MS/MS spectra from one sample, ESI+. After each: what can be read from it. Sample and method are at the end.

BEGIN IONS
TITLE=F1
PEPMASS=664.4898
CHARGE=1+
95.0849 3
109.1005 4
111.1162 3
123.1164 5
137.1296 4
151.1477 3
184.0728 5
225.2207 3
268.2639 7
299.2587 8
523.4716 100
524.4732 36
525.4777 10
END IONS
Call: Fragment formulas: 523.4716 C33H63O4+, 268.2639 C17H34NO+, 184.0728 C5H15NO4P+, 123.1164 C9H15+. The ion is C35H71NO8P+. Class: Glycerophospholipids. Retention 12.9 min.

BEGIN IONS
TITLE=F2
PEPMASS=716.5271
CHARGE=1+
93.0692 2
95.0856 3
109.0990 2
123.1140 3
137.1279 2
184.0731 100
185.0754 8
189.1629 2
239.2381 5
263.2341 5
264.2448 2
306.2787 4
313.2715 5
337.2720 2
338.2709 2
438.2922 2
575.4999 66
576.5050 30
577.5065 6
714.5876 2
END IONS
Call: C39H75NO8P+; most likely C39H74NO8P as [M+H]+. No structure assigned. Class: Glycerophospholipids. Retention 13.2 min.

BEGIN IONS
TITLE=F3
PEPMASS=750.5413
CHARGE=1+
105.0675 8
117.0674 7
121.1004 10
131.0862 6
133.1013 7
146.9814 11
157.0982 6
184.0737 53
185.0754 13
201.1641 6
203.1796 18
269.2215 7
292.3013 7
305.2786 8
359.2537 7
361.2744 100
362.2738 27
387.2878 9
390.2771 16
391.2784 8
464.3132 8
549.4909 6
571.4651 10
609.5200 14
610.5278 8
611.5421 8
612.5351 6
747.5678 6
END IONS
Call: Peaks explained: 610.5278 C37H73NO3P+, 464.3132 C23H47NO6P+, 387.2878 C25H39O3+, 203.1796 C15H23+, 184.0737 C5H15NO4P+, 121.1004 C9H13+. The ion is C43H77NO7P+. Class: Glycerophospholipids. Retention 13.4 min.

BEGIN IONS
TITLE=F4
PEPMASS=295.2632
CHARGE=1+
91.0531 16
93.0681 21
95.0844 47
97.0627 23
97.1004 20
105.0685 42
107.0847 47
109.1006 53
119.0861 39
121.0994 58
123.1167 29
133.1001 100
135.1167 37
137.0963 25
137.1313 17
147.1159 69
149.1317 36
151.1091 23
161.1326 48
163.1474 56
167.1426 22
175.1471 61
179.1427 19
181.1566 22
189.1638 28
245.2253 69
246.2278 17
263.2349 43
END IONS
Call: The ion is C19H35O2+. Class: Fatty Acyls. Retention 12.3 min.

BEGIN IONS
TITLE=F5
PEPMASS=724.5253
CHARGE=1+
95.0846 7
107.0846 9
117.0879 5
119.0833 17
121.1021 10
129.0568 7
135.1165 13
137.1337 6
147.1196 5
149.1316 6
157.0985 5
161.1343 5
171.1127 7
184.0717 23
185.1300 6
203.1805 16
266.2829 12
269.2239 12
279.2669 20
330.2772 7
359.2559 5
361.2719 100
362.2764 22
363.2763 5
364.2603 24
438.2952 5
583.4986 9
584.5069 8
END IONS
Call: Peaks explained: 361.2719 C23H37O3+, 279.2669 C19H35O+, 184.0717 C5H15NO4P+. The ion is C41H75NO7P+. Class: Glycerophospholipids. Retention 13.3 min.

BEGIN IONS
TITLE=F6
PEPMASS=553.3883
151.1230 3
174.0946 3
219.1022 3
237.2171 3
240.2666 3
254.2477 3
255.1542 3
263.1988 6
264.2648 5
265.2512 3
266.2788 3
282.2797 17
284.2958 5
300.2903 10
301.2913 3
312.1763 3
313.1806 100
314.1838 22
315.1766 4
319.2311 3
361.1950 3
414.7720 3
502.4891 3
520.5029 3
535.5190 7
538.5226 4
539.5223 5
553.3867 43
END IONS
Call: Not annotated. Retention 13.4 min.

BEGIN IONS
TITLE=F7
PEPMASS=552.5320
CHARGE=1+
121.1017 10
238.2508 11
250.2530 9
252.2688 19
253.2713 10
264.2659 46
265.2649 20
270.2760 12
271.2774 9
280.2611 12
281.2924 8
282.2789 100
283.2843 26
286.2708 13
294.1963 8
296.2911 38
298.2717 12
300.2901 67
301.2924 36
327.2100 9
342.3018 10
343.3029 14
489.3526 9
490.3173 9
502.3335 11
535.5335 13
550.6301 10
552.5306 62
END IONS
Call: Assigned ions: 300.2901 C18H38NO2+, 298.2717 C18H36NO2+, 282.2789 C18H36NO+, 280.2611 C18H34NO+, 264.2659 C18H34N+, 252.2688 C17H34N+. Lipid: Cer 18:1;O2/17:0 (C35H69NO3, [M+H]+). Retention 13.1 min.

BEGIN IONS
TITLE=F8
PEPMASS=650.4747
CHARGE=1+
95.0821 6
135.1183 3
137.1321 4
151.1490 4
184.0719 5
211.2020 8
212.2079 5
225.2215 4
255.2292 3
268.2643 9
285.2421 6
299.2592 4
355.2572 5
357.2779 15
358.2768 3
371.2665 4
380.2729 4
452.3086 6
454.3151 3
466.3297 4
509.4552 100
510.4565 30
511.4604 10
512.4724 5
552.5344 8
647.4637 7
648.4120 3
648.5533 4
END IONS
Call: The ion is C34H69NO8P+. Class: Glycerophospholipids. Retention 12.6 min.

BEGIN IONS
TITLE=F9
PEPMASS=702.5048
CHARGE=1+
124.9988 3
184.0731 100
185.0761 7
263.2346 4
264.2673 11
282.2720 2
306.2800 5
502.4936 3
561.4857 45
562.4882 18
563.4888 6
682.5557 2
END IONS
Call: The ion is C38H73NO8P+. Class: Glycerophospholipids. Retention 13.0 min.

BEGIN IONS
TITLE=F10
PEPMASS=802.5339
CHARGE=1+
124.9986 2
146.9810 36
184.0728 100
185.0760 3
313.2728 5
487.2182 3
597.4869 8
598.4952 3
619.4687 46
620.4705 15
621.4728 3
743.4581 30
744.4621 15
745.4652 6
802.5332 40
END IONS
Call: Main product ions: 743.4581 C41H69NaO8P+, 597.4869 C39H65O4+, 313.2728 C19H37O3+, 146.9810 C2H5NaO4P+. The ion is C44H78NNaO8P+. Class: Glycerophospholipids. Retention 13.0 min.

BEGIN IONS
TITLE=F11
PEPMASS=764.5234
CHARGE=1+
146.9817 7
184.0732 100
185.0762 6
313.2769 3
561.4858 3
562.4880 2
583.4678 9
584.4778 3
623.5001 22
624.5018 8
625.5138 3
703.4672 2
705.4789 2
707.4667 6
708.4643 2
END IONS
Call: The ion is C43H75NO8P+. Class: Glycerophospholipids. Retention 13.1 min.

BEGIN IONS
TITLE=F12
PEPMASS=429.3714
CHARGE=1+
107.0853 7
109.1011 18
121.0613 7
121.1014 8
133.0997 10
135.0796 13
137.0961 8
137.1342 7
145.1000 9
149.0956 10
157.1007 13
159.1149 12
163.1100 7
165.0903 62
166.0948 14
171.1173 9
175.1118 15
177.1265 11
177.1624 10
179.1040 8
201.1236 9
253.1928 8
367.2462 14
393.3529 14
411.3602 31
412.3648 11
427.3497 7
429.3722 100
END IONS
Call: The ion is C29H49O2+. Retention 12.3 min.

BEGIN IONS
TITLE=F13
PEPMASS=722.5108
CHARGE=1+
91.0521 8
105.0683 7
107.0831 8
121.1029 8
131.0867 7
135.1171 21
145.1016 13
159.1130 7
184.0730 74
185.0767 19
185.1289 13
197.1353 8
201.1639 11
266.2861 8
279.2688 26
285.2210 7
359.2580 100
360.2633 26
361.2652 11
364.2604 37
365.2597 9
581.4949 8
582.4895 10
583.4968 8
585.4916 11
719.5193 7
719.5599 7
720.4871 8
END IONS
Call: The ion is C41H73NO7P+. Class: Glycerophospholipids. Retention 13.1 min.

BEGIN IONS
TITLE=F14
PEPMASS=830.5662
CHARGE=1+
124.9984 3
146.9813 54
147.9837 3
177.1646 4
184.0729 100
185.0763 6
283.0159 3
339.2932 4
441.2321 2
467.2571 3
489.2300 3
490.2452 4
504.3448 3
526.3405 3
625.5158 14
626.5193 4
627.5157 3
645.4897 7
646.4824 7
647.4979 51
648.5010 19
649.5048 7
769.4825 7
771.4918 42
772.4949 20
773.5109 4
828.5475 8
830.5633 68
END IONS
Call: Fragments: 771.4918 C43H73NaO8P+, 146.9813 C2H5NaO4P+. The ion is C46H82NNaO8P+. Retention 13.4 min.

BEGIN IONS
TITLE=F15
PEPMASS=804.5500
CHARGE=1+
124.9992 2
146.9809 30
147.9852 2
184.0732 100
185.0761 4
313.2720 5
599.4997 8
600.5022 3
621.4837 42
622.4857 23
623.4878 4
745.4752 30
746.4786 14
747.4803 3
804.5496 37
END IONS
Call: The ion is C44H80NNaO8P+. Class: Glycerophospholipids. Retention 13.3 min.

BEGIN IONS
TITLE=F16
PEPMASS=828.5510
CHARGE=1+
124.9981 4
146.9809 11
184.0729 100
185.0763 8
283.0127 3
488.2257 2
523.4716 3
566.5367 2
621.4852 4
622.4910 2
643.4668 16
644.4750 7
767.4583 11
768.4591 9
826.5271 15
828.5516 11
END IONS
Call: [M+H]+ of PC 40:9, C48H78NO8P. Retention 12.7 min.

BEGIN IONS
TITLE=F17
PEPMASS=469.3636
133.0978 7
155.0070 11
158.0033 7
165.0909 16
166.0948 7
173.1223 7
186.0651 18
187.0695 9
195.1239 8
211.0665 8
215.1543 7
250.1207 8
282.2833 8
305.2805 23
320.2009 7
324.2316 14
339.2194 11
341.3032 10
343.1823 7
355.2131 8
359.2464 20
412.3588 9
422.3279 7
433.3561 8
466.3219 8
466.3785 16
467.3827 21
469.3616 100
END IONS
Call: Unknown. Retention 12.1 min.

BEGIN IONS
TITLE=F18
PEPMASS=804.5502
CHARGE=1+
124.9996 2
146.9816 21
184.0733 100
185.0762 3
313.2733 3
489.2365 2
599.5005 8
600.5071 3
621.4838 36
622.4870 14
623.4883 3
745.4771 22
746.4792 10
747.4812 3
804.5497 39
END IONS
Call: The ion is C44H80NNaO8P+. Class: Glycerophospholipids. Retention 13.3 min.

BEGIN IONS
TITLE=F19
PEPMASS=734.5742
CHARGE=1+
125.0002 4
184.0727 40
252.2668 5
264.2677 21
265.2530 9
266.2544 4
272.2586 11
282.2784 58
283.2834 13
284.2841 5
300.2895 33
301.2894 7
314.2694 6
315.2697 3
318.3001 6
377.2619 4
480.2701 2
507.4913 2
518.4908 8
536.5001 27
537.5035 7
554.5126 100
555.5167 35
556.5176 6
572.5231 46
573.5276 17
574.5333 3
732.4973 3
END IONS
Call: Peaks explained: 554.5126 C34H68NO4+, 282.2784 C18H36NO+. Level 3: C40H79NO10 | [M+H]+ | HexCer 34:0;O4 or isomer. Retention 12.4 min.

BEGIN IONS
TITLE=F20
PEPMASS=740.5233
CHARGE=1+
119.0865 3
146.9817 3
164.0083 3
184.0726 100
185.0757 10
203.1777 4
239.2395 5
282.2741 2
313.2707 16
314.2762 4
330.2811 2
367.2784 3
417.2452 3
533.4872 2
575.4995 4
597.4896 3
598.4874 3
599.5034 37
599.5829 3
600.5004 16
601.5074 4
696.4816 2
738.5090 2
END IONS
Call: The ion is C41H75NO8P+. Retention 13.2 min.

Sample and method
Organism or sample type: Mus musculus
Acquired on: maXis
Study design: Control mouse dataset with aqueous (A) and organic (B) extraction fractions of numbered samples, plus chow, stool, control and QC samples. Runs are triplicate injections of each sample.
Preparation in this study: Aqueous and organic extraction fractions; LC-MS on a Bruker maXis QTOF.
Sample metadata: extract: aqueous
Project: Mouse dataset
MassIVE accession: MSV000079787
